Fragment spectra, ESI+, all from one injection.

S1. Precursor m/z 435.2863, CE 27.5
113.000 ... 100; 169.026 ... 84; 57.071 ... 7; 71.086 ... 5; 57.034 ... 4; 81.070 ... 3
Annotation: C22H44O6P+; most likely C22H43O6P as [M+H]+. No structure assigned. Confidence 0.97.
Peaks: 57.034: C3H5O+ | 57.071: C4H9+ | 71.086: C5H11+ | 113.000: CH6O4P+ | 169.026: C4H10O5P+
Candidates for C22H43O6P [M+H]+, with the chance of each: CCCCCCCCC=CCCCCCCC=COCC(O)COP(=O)(O)OC (in silico): 15% | none of these: 85%

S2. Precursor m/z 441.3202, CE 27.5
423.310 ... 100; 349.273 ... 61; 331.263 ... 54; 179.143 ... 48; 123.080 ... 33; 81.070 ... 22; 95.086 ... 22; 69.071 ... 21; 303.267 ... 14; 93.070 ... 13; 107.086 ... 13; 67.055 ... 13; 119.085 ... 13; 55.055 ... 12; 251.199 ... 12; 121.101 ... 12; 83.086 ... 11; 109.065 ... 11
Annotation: C25H45O6+; most likely C25H44O6 as [M+H]+. No structure assigned. Confidence 0.94.
Peaks: 55.055: C4H7+ | 67.055: C5H7+ | 69.071: C5H9+ | 81.070: C6H9+ | 83.086: C6H11+ | 93.070: C7H9+ | 95.086: C7H11+ | 107.086: C8H11+ | 109.065: C7H9O+ | 119.085: C9H11+ | 121.101: C9H13+ | 123.080: C8H11O+ | 179.143: C12H19O+ | 349.273: C22H37O3+ (loss of C3H8O3) | 423.310: C25H43O5+ (loss of H2O)
Candidates for C25H44O6 [M+H]+, with the chance of each: 2,3-dihydroxypropyl (Z)-9,10-diacetyloctadec-9-enoate, CCCCCCCCC(C(C)=O)=C(CCCCCCCC(=O)OCC(O)CO)C(C)=O: 11% | none of these: 89%

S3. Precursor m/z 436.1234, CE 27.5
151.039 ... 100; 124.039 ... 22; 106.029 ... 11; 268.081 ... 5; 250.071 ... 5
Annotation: C20H22NO10+; most likely C20H21NO10 as [M+H]+. No structure assigned. Confidence 0.97.
Peaks: 106.029: C6H4NO+ | 124.039: C6H6NO2+ | 151.039: C8H7O3+ | 250.071: C12H12NO5+ | 268.081: C12H14NO6+

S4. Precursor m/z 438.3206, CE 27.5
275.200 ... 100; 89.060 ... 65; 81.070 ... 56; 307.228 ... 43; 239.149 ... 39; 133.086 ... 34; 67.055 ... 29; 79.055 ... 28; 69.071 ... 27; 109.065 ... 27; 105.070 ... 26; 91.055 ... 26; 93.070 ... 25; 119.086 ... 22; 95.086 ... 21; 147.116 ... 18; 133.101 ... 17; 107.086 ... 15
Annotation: Ion formula C25H44NO5+; adduct and structure open. Confidence 0.99.
Peaks: 67.055: C5H7+ | 69.071: C5H9+ | 79.055: C6H7+ | 81.070: C6H9+ | 91.055: C7H7+ | 93.070: C7H9+ | 95.086: C7H11+ | 105.070: C8H9+ | 107.086: C8H11+ | 109.065: C7H9O+ | 119.086: C9H11+ | 133.101: C10H13+ | 275.200: C18H27O2+ | 307.228: C19H31O3+

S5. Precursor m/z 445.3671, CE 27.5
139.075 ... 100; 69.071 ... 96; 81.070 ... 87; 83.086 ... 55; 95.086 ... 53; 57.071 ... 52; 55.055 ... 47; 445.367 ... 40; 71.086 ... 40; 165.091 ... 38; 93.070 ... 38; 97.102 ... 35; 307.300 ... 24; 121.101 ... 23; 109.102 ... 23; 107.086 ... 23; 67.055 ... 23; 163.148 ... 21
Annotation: Ion formula C29H49O3+; adduct and structure open. Confidence 0.98.
Peaks: 55.055: C4H7+ | 57.071: C4H9+ | 67.055: C5H7+ | 69.071: C5H9+ | 71.086: C5H11+ | 81.070: C6H9+ | 83.086: C6H11+ | 93.070: C7H9+ | 95.086: C7H11+ | 97.102: C7H13+ | 107.086: C8H11+ | 109.102: C8H13+ | 121.101: C9H13+ | 139.075: C8H11O2+ | 163.148: C12H19+ | 165.091: C10H13O2+ | 307.300: C21H39O+ | 445.367: precursor
Candidates for C29H48O3 [M+H]+, with the chance of each: Cc1c(C)c2c(c(C=O)c1O)CCC(C)(CCCC(C)CCCC(C)CCCC(C)C)O2: 8% | CC(=CCC1=C(C)C(=O)C2(C)OC2(C)C1=O)CCCC(C)CCCC(C)CCCC(C)C: 4% | none of these: 88%

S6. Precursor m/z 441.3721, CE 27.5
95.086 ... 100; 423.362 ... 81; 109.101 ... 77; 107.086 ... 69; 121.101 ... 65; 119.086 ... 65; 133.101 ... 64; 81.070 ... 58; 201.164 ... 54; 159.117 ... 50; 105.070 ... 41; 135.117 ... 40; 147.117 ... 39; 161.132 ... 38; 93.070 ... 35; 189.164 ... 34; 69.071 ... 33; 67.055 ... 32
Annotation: Ion formula C30H49O2+; adduct and structure open. Class: Prenol lipids. Confidence 1.00.
Peaks: 67.055: C5H7+ | 69.071: C5H9+ | 81.070: C6H9+ | 93.070: C7H9+ | 95.086: C7H11+ | 105.070: C8H9+ | 107.086: C8H11+ | 109.101: C8H13+ | 119.086: C9H11+ | 121.101: C9H13+ | 133.101: C10H13+ | 135.117: C10H15+ | 147.117: C11H15+ | 159.117: C12H15+ | 161.132: C12H17+ | 189.164: C14H21+ | 201.164: C15H21+ | 423.362: C30H47O+ (loss of H2O)

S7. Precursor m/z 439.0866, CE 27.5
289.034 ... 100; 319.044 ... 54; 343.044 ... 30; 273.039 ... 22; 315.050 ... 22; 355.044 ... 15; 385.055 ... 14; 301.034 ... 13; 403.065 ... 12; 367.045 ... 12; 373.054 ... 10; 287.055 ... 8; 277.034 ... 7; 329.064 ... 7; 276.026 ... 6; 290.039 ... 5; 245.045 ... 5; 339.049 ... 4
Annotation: Level 3: related to the [M+H]+ ion of Neolancerin, O=c1c2cc(O)ccc2oc2cc(O)c(C3OC(CO)C(O)C(O)C3O)c(O)c12, with +O2 (+31.9898 Da). So [M+H]+ of C19H18O12. Probably two more oxygens; the site is not known.
Peaks: 245.045: C13H9O5+ | 273.039: C14H9O6+ | 287.055: C15H11O6+ | 289.034: C14H9O7+ | 301.034: C15H9O7+ | 315.050: C16H11O7+ | 319.044: C15H11O8+ | 339.049: C18H11O7+ | 343.044: C17H11O8+ (loss of C2H8O4) | 355.044: C18H11O8+ (loss of CH8O4) | 367.045: C19H11O8+ (loss of H8O4) | 403.065: C19H15O10+ (loss of 2 H2O)

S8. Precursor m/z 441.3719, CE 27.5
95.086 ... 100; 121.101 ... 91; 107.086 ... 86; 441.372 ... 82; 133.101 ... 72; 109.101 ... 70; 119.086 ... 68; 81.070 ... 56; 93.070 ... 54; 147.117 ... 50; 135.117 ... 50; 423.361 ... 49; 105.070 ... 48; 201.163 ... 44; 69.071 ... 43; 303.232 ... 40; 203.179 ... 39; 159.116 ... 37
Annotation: Ion formula C30H49O2+; adduct and structure open. Class: Prenol lipids. Confidence 1.00.
Peaks: 69.071: C5H9+ | 81.070: C6H9+ | 93.070: C7H9+ | 95.086: C7H11+ | 105.070: C8H9+ | 107.086: C8H11+ | 109.101: C8H13+ | 119.086: C9H11+ | 121.101: C9H13+ | 133.101: C10H13+ | 135.117: C10H15+ | 147.117: C11H15+ | 159.116: C12H15+ | 201.163: C15H21+ | 203.179: C15H23+ | 303.232: C20H31O2+ | 441.372: precursor

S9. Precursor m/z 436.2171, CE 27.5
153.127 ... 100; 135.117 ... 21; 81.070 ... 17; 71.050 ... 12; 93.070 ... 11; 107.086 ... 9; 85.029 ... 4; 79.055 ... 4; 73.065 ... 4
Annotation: C19H34NO10+; most likely C19H30O10 as [M+NH4]+. No structure assigned. Confidence 1.00.
Peaks: 71.050: C4H7O+ | 79.055: C6H7+ | 81.070: C6H9+ | 85.029: C4H5O2+ | 93.070: C7H9+ | 107.086: C8H11+ | 135.117: C10H15+ | 153.127: C10H17O+

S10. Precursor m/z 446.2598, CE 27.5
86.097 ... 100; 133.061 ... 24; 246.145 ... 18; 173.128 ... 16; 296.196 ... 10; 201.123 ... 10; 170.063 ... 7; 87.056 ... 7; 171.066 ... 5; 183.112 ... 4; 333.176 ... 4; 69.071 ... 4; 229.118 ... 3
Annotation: C19H36N5O7+; most likely C19H35N5O7 as [M+H]+. No structure assigned. Confidence 0.98.
Peaks: 86.097: C5H12N+ | 87.056: C3H7N2O+ | 133.061: C4H9N2O3+ | 173.128: C8H17N2O2+ | 183.112: C9H15N2O2+ | 201.123: C9H17N2O3+ | 246.145: C10H20N3O4+ | 296.196: C15H26N3O3+

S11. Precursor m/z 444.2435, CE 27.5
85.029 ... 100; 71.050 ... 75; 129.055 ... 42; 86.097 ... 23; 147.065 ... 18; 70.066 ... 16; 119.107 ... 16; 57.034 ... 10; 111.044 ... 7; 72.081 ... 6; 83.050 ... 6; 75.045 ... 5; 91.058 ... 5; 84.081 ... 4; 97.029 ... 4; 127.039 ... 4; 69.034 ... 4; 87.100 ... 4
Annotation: Ion formula C18H38NO11+; adduct and structure open. Class: Organooxygen compounds. Confidence 1.00.
Peaks: 57.034: C3H5O+ | 69.034: C4H5O+ | 71.050: C4H7O+ | 75.045: C3H7O2+ | 83.050: C5H7O+ | 85.029: C4H5O2+ | 97.029: C5H5O2+ | 111.044: C6H7O2+ | 119.107: C6H15O2+ | 127.039: C6H7O3+ | 129.055: C6H9O3+ | 147.065: C6H11O4+

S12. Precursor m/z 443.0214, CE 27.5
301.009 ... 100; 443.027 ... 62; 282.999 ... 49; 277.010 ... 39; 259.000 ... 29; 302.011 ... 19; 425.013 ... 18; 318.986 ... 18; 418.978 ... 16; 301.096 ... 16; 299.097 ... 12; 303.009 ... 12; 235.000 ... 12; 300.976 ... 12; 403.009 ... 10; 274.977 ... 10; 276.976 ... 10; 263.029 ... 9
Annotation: No annotation.

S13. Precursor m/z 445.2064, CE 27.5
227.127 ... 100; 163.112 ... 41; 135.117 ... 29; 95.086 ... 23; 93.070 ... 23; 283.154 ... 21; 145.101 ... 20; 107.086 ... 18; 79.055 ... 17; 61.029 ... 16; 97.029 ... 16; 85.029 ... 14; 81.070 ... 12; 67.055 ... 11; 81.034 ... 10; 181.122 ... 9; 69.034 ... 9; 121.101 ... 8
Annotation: Ion formula probably C21H33O10+. Confidence 0.76.
Peaks: 61.029: C2H5O2+ | 67.055: C5H7+ | 69.034: C4H5O+ | 79.055: C6H7+ | 81.034: C5H5O+ | 81.070: C6H9+ | 85.029: C4H5O2+ | 93.070: C7H9+ | 95.086: C7H11+ | 97.029: C5H5O2+ | 107.086: C8H11+ | 121.101: C9H13+ | 135.117: C10H15+ | 145.101: C11H13+ | 163.112: C11H15O+ | 181.122: C11H17O2+ | 227.127: C12H19O4+ | 283.154: C15H23O5+

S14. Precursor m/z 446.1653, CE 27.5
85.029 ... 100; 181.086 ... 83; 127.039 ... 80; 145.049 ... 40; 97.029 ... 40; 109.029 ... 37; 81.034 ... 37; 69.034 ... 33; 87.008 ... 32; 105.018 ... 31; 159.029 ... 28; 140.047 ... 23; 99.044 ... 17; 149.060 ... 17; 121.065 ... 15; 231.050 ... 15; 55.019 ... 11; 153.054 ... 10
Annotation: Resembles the [M+NH4]+ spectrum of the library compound (Cc1cc(OC2OC(COC(=O)CC(=O)O)C(O)C(O)C2O)c(C(C)C)cc1O, m/z 432.1864); the precursor differs by +O -H2. Likely C19H24O11, observed as [M+NH4]+. Probably CH2 oxidized to a carbonyl; the site is not known. The scaffold is a hypothesis.
Peaks: 55.019: C3H3O+ | 69.034: C4H5O+ | 81.034: C5H5O+ | 85.029: C4H5O2+ | 87.008: C3H3O3+ | 97.029: C5H5O2+ | 99.044: C5H7O2+ | 105.018: C3H5O4+ | 109.029: C6H5O2+ | 127.039: C6H7O3+ | 145.049: C6H9O4+ | 149.060: C9H9O2+ | 159.029: C6H7O5+ | 231.050: C9H11O7+

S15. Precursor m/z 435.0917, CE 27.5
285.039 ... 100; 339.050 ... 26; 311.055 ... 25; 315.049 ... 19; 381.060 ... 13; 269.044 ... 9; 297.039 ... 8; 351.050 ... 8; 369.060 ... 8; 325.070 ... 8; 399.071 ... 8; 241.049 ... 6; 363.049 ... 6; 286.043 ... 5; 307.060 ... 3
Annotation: C20H19O11+; most likely C20H18O11 as [M+H]+. No structure assigned. Confidence 0.99.
Peaks: 241.049: C14H9O4+ | 269.044: C15H9O5+ | 285.039: C15H9O6+ | 297.039: C16H9O6+ | 311.055: C17H11O6+ | 315.049: C16H11O7+ | 325.070: C18H13O6+ | 339.050: C18H11O7+ (loss of C2H8O4) | 351.050: C19H11O7+ (loss of CH8O4) | 369.060: C19H13O8+ (loss of CH6O3) | 381.060: C20H13O8+ (loss of 3 H2O) | 399.071: C20H15O9+ (loss of 2 H2O)

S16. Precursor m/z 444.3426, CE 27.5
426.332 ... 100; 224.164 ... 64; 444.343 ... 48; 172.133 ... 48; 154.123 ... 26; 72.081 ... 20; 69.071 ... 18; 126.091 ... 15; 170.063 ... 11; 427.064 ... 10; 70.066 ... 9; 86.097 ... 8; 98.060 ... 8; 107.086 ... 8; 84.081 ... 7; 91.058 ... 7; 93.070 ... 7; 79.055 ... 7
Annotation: Ion formula probably C23H46N3O5+. Confidence 0.59.
Peaks: 69.071: C5H9+ | 70.066: C4H8N+ | 72.081: C4H10N+ | 79.055: C6H7+ | 84.081: C5H10N+ | 86.097: C5H12N+ | 93.070: C7H9+ | 98.060: C5H8NO+ | 107.086: C8H11+ | 126.091: C7H12NO+ | 154.123: C9H16NO+ | 172.133: C9H18NO2+ | 224.164: C13H22NO2+ | 426.332: C23H44N3O4+ (loss of H2O) | 444.343: precursor

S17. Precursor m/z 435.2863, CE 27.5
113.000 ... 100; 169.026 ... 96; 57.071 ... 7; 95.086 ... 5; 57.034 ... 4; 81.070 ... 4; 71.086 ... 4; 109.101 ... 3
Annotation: C22H44O6P+; most likely C22H43O6P as [M+H]+. No structure assigned. Confidence 0.98.
Peaks: 57.034: C3H5O+ | 57.071: C4H9+ | 71.086: C5H11+ | 81.070: C6H9+ | 95.086: C7H11+ | 113.000: CH6O4P+ | 169.026: C4H10O5P+
Candidates for C22H43O6P [M+H]+, with the chance of each: CCCCCCCCC=CCCCCCCC=COCC(O)COP(=O)(O)OC (in silico): 15% | none of these: 85%

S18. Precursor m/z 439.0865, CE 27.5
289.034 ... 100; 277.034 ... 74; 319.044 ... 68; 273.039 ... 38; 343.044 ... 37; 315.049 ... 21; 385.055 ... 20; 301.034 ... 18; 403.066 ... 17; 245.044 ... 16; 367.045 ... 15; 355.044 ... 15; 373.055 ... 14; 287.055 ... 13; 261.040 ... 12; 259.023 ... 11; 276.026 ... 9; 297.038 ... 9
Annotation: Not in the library, but it fragments like Neolancerin (O=c1c2cc(O)ccc2oc2cc(O)c(C3OC(CO)C(O)C(O)C3O)c(O)c12) offset by +31.9898 = +O2. Formula C19H18O12, [M+H]+. Likely change: two more oxygens. Treat the relationship as a lead only.
Peaks: 245.044: C13H9O5+ | 261.040: C13H9O6+ | 273.039: C14H9O6+ | 277.034: C13H9O7+ | 287.055: C15H11O6+ | 289.034: C14H9O7+ | 301.034: C15H9O7+ | 315.049: C16H11O7+ | 319.044: C15H11O8+ | 367.045: C19H11O8+ (loss of H8O4) | 373.055: C18H13O9+ (loss of CH6O3) | 385.055: C19H13O9+ (loss of 3 H2O) | 403.066: C19H15O10+ (loss of 2 H2O)

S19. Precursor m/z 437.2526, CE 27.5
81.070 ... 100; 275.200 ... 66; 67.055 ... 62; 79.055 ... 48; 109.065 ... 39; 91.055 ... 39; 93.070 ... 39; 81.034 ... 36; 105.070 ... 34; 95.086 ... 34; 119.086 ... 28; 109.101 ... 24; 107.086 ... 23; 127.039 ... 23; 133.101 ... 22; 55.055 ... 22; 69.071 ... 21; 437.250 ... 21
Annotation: Ion formula C24H37O7+; adduct and structure open. Confidence 0.93.
Peaks: 55.055: C4H7+ | 67.055: C5H7+ | 69.071: C5H9+ | 79.055: C6H7+ | 81.034: C5H5O+ | 81.070: C6H9+ | 91.055: C7H7+ | 93.070: C7H9+ | 95.086: C7H11+ | 105.070: C8H9+ | 107.086: C8H11+ | 109.065: C7H9O+ | 109.101: C8H13+ | 119.086: C9H11+ | 127.039: C6H7O3+ | 133.101: C10H13+ | 275.200: C18H27O2+ | 437.250: precursor

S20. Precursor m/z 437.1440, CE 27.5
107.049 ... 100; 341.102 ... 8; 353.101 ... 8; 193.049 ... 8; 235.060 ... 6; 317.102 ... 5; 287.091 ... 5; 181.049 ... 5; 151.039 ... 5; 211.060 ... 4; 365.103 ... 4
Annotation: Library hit: Nothofagin; C21H24O10; [M+H]+; O=C(CCc1ccc(O)cc1)c1c(O)cc(O)c(C2OC(CO)C(O)C(O)C2O)c1O. Could also be Phloridzin (O=C(CCc1ccc(O)cc1)c1c(O)cc(O)cc1OC1OC(CO)C(O)C(O)C1O). Class: Linear 1,3-diarylpropanoids.
Peaks: 107.049: C7H7O+ | 151.039: C8H7O3+ | 181.049: C9H9O4+ | 193.049: C10H9O4+ | 211.060: C10H11O5+ | 235.060: C12H11O5+ | 317.102: C17H17O6+ | 341.102: C19H17O6+ (loss of C2H8O4) | 353.101: C20H17O6+ (loss of CH8O4) | 365.103: C21H17O6+ (loss of H8O4)

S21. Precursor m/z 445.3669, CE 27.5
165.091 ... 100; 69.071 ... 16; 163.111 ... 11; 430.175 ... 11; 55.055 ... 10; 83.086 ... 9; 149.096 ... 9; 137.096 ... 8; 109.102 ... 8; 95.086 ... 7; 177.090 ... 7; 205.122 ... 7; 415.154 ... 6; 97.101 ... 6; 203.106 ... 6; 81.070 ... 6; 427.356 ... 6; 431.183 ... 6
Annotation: Ion formula C29H49O3+; adduct and structure open. Class: Prenol lipids. Confidence 1.00.
Peaks: 55.055: C4H7+ | 69.071: C5H9+ | 81.070: C6H9+ | 83.086: C6H11+ | 95.086: C7H11+ | 97.101: C7H13+ | 109.102: C8H13+ | 137.096: C9H13O+ | 149.096: C10H13O+ | 163.111: C11H15O+ | 165.091: C10H13O2+ | 177.090: C11H13O2+ | 203.106: C13H15O2+ | 205.122: C13H17O2+

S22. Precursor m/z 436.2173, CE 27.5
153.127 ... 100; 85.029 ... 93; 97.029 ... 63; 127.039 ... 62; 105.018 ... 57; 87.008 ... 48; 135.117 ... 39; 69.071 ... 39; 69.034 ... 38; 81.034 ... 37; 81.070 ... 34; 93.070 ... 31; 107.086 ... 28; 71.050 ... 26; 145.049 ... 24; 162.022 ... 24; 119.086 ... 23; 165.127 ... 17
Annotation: C19H34NO10+; most likely C19H30O10 as [M+NH4]+. No structure assigned. Confidence 0.97.
Peaks: 69.034: C4H5O+ | 69.071: C5H9+ | 71.050: C4H7O+ | 81.034: C5H5O+ | 81.070: C6H9+ | 85.029: C4H5O2+ | 87.008: C3H3O3+ | 93.070: C7H9+ | 97.029: C5H5O2+ | 105.018: C3H5O4+ | 107.086: C8H11+ | 119.086: C9H11+ | 127.039: C6H7O3+ | 135.117: C10H15+ | 145.049: C6H9O4+ | 153.127: C10H17O+ | 165.127: C11H17O+

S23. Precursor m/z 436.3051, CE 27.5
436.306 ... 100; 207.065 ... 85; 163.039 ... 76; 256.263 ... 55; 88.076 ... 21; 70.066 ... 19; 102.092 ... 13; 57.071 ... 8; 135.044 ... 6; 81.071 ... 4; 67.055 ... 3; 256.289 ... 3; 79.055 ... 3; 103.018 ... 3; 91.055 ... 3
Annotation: Ion formula probably C25H42NO5+. Confidence 0.80.
Peaks: 57.071: C4H9+ | 70.066: C4H8N+ | 81.071: C6H9+ | 88.076: C4H10NO+ | 102.092: C5H12NO+ | 135.044: C8H7O2+ | 163.039: C9H7O3+ | 207.065: C11H11O4+ | 256.263: C16H34NO+ | 436.306: precursor

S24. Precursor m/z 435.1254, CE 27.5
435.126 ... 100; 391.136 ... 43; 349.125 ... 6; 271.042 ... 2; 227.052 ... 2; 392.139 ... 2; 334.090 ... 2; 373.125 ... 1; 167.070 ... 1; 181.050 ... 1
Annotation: C19H24NaO10+; most likely C19H24O10 as [M+Na]+. No structure assigned. Confidence 0.95.
Peaks: 227.052: C8H12NaO6+ | 271.042: C9H12NaO8+ | 391.136: C18H24NaO8+ (loss of CO2) | 435.126: precursor
Candidates for C19H24O10 [M+Na]+, with the chance of each: C=CCc1ccc(OC2OC(COC(=O)CC(=O)O)C(O)C(O)C2O)c(OC)c1: 45% | none of these: 55%

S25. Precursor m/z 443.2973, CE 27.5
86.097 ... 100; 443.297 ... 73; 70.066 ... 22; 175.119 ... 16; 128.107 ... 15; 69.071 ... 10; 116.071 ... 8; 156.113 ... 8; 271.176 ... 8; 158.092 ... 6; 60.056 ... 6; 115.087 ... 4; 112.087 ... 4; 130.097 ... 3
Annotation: C20H39N6O5+; most likely C20H38N6O5 as [M+H]+. No structure assigned. Confidence 0.99.
Peaks: 69.071: C5H9+ | 70.066: C4H8N+ | 86.097: C5H12N+ | 116.071: C5H10NO2+ | 128.107: C7H14NO+ | 156.113: C7H14N3O+ | 158.092: C6H12N3O2+ | 175.119: C6H15N4O2+ | 443.297: precursor
Candidates for C20H38N6O5 [M+H]+, with the chance of each: Leupeptin acid, CC(=O)NC(CC(C)C)C(=O)NC(CC(C)C)C(=O)NC(CCCN=C(N)N)C(=O)O: 30% | none of these: 70%

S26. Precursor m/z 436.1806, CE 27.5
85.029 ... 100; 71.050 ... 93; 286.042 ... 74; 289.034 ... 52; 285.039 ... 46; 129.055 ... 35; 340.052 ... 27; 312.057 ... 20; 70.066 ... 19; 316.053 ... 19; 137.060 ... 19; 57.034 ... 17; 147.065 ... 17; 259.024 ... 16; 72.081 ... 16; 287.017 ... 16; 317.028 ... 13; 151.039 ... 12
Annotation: C18H30NO11+; most likely C18H26O11 as [M+NH4]+. No structure assigned. Class: Organooxygen compounds. Confidence 0.96.
Peaks: 57.034: C3H5O+ | 71.050: C4H7O+ | 85.029: C4H5O2+ | 129.055: C6H9O3+ | 137.060: C8H9O2+ | 147.065: C6H11O4+ | 151.039: C8H7O3+ | 312.057: C9H14NO11+
Candidates for C18H26O11 [M+NH4]+, with the chance of each: CC1OC(OCC2OC(Oc3ccc(O)cc3)C(O)C(O)C2O)C(O)C(O)C1O: 38% | CC1OC(OCC2OC(Oc3ccccc3O)C(O)C(O)C2O)C(O)C(O)C1O: 14% | none of these: 48%

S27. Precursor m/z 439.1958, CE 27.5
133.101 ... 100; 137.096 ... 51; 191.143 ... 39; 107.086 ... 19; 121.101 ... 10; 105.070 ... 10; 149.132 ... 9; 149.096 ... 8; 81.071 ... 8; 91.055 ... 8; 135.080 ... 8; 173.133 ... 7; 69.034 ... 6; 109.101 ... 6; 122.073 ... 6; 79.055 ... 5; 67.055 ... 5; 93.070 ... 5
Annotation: Ion formula C22H31O9+; adduct and structure open. Confidence 0.94.
Peaks: 67.055: C5H7+ | 69.034: C4H5O+ | 79.055: C6H7+ | 81.071: C6H9+ | 91.055: C7H7+ | 93.070: C7H9+ | 105.070: C8H9+ | 107.086: C8H11+ | 109.101: C8H13+ | 121.101: C9H13+ | 133.101: C10H13+ | 135.080: C9H11O+ | 137.096: C9H13O+ | 149.096: C10H13O+ | 149.132: C11H17+ | 173.133: C13H17+ | 191.143: C13H19O+

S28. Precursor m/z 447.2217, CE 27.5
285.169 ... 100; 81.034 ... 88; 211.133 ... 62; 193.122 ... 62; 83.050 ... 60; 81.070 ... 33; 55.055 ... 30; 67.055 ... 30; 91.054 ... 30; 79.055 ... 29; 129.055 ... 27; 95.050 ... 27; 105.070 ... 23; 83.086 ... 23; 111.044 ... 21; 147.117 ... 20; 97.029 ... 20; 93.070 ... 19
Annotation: Ion formula C21H35O10+; adduct and structure open. Confidence 0.99.
Peaks: 55.055: C4H7+ | 67.055: C5H7+ | 79.055: C6H7+ | 81.034: C5H5O+ | 81.070: C6H9+ | 83.050: C5H7O+ | 83.086: C6H11+ | 91.054: C7H7+ | 93.070: C7H9+ | 95.050: C6H7O+ | 97.029: C5H5O2+ | 105.070: C8H9+ | 111.044: C6H7O2+ | 129.055: C6H9O3+ | 147.117: C11H15+ | 193.122: C12H17O2+ | 211.133: C12H19O3+ | 285.169: C15H25O5+

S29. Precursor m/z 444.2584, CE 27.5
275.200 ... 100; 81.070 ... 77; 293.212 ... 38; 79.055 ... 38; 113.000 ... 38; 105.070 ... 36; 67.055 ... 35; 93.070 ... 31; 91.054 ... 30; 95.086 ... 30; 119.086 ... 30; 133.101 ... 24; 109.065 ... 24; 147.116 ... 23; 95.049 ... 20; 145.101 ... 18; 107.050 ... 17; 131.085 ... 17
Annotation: C22H38NO8+; most likely C22H34O8 as [M+NH4]+. No structure assigned. Confidence 0.92.
Peaks: 67.055: C5H7+ | 79.055: C6H7+ | 81.070: C6H9+ | 91.054: C7H7+ | 93.070: C7H9+ | 95.049: C6H7O+ | 95.086: C7H11+ | 105.070: C8H9+ | 107.050: C7H7O+ | 109.065: C7H9O+ | 119.086: C9H11+ | 131.085: C10H11+ | 133.101: C10H13+ | 145.101: C11H13+ | 147.116: C11H15+ | 275.200: C18H27O2+ | 293.212: C18H29O3+

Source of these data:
Organism listed for the study: Bombax ceiba
Acquired on: Q Exactive
Project: Reference metabolome of Bombax ceiba, several tissues, redundant spectra removed
